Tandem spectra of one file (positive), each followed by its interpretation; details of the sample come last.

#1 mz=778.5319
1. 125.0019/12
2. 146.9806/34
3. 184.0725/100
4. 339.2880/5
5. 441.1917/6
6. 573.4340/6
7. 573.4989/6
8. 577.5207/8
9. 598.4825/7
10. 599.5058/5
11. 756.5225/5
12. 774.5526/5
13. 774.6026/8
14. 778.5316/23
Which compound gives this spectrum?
Ion C44H77NO8P+, likely [M+H]+ of C44H76NO8P; structure open. Confidence 0.96. It comes off at 11.5 min.

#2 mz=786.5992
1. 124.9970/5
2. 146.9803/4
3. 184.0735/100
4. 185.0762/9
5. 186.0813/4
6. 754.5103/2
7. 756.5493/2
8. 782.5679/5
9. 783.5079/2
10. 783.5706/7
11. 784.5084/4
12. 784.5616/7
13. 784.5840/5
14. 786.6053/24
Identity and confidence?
Ion formula C44H85NO8P+; adduct and structure open. Likely class: Glycerophospholipids. Confidence 0.99. It comes off at 11.3 min.

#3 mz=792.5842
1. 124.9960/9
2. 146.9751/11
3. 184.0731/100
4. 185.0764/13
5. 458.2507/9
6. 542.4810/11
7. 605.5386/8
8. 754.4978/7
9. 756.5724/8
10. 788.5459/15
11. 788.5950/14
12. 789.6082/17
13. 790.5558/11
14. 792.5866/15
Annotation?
ether phosphatidylcholine; PC O-38:6; C46H82NO7P; [M+H]+. Only the total of carbons and double bonds is known. It comes off at 11.5 min.

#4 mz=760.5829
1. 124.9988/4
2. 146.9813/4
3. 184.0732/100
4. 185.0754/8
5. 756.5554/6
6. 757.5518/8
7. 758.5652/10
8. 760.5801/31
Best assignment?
Ion C42H83NO8P+, likely [M+H]+ of C42H82NO8P; structure open. Confidence 0.95. It comes off at 11.4 min.

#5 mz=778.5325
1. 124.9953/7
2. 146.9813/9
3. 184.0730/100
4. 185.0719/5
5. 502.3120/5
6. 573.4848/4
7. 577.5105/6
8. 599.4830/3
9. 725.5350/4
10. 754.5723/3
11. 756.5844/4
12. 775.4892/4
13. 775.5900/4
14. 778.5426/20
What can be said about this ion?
Ion C44H77NO8P+, likely [M+H]+ of C44H76NO8P; structure open. Confidence 0.93. It comes off at 11.3 min.

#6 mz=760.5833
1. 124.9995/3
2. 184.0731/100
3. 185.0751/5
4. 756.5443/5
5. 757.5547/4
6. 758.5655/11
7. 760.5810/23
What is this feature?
PC 34:1, C42H82NO8P, [M+H]+; phosphatidylcholine by its class-specific fragments. It comes off at 11.4 min.

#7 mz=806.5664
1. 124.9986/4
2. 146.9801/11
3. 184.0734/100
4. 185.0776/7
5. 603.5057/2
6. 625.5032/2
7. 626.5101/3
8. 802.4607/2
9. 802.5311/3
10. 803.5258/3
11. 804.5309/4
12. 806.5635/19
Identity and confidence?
Ion C46H81NO8P+, likely [M+H]+ of C46H80NO8P; structure open. Confidence 0.91. It comes off at 11.6 min.

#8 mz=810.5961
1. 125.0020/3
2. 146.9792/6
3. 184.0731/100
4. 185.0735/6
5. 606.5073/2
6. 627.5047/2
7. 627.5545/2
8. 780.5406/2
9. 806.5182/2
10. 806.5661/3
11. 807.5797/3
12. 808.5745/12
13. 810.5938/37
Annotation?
Ion C46H85NO8P+, likely [M+H]+ of C46H84NO8P; structure open. Likely class: Glycerophospholipids. Confidence 0.92. It comes off at 11.4 min.

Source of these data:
Organism: Homo sapiens
Acquired on: maXis
Run details: material: lung tissue; extract: ethyl acetate:methanol:water 2:2:1; clinical group: cystic fibrosis; method: LC-MS/MS, maXis
Title: Cystic Fibrosis Lung Tissue
Tags: cystic fibrosis lung tissue human
Accession: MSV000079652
